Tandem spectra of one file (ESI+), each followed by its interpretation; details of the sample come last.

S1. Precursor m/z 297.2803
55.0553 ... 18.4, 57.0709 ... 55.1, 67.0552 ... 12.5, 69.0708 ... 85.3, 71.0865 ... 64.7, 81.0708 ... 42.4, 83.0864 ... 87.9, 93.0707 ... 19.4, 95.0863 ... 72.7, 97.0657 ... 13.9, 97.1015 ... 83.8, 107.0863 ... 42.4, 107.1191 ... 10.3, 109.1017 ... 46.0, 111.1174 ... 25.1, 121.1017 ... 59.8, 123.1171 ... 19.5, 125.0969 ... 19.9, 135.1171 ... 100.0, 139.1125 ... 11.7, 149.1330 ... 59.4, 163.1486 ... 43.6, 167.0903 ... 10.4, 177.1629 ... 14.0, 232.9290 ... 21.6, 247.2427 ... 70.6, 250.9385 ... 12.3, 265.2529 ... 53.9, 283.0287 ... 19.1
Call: The ion is C19H37O2+. RT = 15.7 min.
Peak formulas, by exact mass: 247.2427 = C18H31+ | 163.1486 = C12H19+ | 149.1330 = C11H17+ | 139.1125 = C9H15O+ | 135.1171 = C10H15+ | 125.0969 = C8H13O+ | 123.1171 = C9H15+ | 121.1017 = C9H13+ | 111.1174 = C8H15+ | 109.1017 = C8H13+ | 107.0863 = C8H11+ | 97.1015 = C7H13+ | 97.0657 = C6H9O+ | 95.0863 = C7H11+ | 93.0707 = C7H9+ | 83.0864 = C6H11+ | 81.0708 = C6H9+ | 71.0865 = C5H11+ | 69.0708 = C5H9+ | 67.0552 = C5H7+ | 57.0709 = C4H9+ | 55.0553 = C4H7+

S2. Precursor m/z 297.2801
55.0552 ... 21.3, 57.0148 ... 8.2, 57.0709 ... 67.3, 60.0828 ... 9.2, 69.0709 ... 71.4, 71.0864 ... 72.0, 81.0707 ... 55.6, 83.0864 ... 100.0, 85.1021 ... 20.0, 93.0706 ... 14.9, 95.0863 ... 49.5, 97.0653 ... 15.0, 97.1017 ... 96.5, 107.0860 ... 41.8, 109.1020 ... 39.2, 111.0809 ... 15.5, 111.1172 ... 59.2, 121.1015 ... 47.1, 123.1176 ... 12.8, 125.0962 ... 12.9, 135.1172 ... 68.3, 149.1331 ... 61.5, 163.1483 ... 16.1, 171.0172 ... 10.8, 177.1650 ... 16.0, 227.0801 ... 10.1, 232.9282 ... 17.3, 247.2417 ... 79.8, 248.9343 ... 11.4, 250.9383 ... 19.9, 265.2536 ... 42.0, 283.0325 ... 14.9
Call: The ion is C19H37O2+. RT = 15.8 min.
Peak formulas, by exact mass: 265.2536 = C18H33O+ | 163.1483 = C12H19+ | 149.1331 = C11H17+ | 135.1172 = C10H15+ | 125.0962 = C8H13O+ | 123.1176 = C9H15+ | 121.1015 = C9H13+ | 111.1172 = C8H15+ | 111.0809 = C7H11O+ | 109.1020 = C8H13+ | 107.0860 = C8H11+ | 97.1017 = C7H13+ | 97.0653 = C6H9O+ | 95.0863 = C7H11+ | 93.0706 = C7H9+ | 85.1021 = C6H13+ | 83.0864 = C6H11+ | 81.0707 = C6H9+ | 71.0864 = C5H11+ | 69.0709 = C5H9+ | 57.0709 = C4H9+ | 55.0552 = C4H7+

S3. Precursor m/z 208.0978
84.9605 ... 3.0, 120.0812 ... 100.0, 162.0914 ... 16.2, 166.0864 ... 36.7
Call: Neutral formula C11H13NO3 ([M+H]+); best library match N-acetylphenylalanine, SMILES CC(=O)NC(Cc1ccccc1)C(=O)O. RT = 15.8 min.
Peak formulas, by exact mass: 166.0864 = C9H12NO2+ | 162.0914 = C10H12NO+ | 120.0812 = C8H10N+ phenylalanine immonium

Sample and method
Source: Streptomyces coelicolor
Instrument: Diones UltiMate 3000
Preparation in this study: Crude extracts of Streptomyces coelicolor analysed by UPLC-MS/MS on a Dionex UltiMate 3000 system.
Project: Streptomyces data August 2019
